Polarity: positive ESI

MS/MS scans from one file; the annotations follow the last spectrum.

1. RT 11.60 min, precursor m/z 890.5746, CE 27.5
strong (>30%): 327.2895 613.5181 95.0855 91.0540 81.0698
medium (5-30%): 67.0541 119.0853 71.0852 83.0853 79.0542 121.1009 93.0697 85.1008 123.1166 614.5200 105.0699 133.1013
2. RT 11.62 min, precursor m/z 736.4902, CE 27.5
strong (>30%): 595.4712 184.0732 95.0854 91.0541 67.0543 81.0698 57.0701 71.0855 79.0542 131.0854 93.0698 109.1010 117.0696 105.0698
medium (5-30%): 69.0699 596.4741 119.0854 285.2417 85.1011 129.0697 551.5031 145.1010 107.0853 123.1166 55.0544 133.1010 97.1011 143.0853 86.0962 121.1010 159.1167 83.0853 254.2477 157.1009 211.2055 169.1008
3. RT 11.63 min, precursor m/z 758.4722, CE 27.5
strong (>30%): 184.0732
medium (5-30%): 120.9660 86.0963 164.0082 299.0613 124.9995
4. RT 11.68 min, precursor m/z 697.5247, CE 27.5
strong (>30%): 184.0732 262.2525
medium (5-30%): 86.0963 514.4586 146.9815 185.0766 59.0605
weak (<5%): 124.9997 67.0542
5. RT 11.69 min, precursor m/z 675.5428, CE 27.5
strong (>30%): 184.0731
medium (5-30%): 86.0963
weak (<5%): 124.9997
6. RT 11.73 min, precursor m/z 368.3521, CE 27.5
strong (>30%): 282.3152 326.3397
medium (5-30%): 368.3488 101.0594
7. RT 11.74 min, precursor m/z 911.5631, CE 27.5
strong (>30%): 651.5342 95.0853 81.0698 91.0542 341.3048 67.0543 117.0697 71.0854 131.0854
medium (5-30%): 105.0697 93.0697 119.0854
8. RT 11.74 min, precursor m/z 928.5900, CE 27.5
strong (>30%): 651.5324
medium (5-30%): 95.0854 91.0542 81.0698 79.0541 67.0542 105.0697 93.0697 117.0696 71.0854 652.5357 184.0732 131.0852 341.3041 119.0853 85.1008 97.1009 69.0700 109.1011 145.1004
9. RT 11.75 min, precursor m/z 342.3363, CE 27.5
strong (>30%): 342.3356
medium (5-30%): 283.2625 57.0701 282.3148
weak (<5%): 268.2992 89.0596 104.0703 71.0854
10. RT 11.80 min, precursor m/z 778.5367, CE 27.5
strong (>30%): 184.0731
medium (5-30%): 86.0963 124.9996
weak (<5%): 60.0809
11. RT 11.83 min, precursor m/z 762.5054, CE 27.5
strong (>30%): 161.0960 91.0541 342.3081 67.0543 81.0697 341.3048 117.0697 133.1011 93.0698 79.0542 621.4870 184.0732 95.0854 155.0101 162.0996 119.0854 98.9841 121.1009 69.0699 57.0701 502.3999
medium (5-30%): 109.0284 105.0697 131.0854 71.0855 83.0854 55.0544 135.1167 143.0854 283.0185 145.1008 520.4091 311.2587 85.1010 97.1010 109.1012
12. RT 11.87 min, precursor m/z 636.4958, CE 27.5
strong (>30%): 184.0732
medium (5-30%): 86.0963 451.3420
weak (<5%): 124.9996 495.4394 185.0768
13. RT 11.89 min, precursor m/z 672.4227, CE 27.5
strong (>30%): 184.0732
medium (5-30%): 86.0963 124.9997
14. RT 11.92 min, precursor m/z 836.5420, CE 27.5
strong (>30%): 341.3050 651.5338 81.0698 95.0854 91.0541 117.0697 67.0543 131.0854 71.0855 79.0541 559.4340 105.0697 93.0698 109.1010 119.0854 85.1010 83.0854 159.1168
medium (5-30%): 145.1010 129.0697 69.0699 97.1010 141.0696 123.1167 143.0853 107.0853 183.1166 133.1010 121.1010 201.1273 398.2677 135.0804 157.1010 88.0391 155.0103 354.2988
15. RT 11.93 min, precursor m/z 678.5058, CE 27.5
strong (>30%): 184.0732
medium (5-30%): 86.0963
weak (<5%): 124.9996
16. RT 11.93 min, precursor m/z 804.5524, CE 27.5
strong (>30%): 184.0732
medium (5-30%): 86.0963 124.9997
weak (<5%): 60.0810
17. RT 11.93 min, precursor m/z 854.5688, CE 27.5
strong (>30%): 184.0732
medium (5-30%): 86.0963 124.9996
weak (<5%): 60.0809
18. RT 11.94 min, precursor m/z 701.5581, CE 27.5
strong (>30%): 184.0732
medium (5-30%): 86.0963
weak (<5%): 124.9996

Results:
1 (890.5746): Fragments are those of a phosphatidylinositol. Mass fits PI 37:4, C46H81O13P, as [M+NH4]+.
2 (736.4902): The ion is C41H71NO8P+. Confidence 1.00.
3 (758.4722): The ion is C41H70NNaO8P+. Another ion of the same compound would help confirm this. Confidence 0.98.
4 (697.5247): The ion is C37H75N2NaO6P+.
5 (675.5428): sphingomyelin; SM 32:1;O2; C37H75N2O6P; [M+H]+.
6 (368.3521): The ion is C23H46NO2+.
7 (911.5631): Lipid PI 40:6 (C49H83O13P, [M+H]+); chains and positions are not fixed. Confidence 0.93.
8 (928.5900): PI 40:6, C49H83O13P, [M+NH4]+; phosphatidylinositol by its class-specific fragments.
9 (342.3363): Ion C21H44NO2+, likely [M+H]+ of C21H43NO2; structure open.
Structure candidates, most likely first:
  10% 3-(octadecylamino)propanoic acid, CCCCCCCCCCCCCCCCCCNCCC(=O)O as [M+H]+
  6% hexadecanoylcholine, CCCCCCCCCCCCCCCC(=O)OCC[N+](C)(C)C as [M]+
  84% not listed
10 (778.5367): PC 36:6, C44H76NO8P, [M+H]+; phosphatidylcholine by its class-specific fragments.
11 (762.5054): The ion is C43H73NO8P+.
12 (636.4958): Ion C34H71NO7P+, likely [M+H]+ of C34H70NO7P; structure open.
13 (672.4227): The ion is C35H63NO9P+. Confidence 0.96.
14 (836.5420): Fragments are those of a phosphatidylserine. Mass fits PS 40:6, C46H78NO10P, as [M+H]+.
15 (678.5058): Level 3: PC 28:0 | C36H72NO8P | [M+H]+.
16 (804.5524): Lipid: PC 38:7 (C46H78NO8P, [M+H]+). Only the total of carbons and double bonds is known.
17 (854.5688): Lipid: PC 42:10 (C50H80NO8P, [M+H]+).
18 (701.5581): [M+H]+ of SM 34:2;O2, C39H77N2O6P (rule-based lipid annotation).
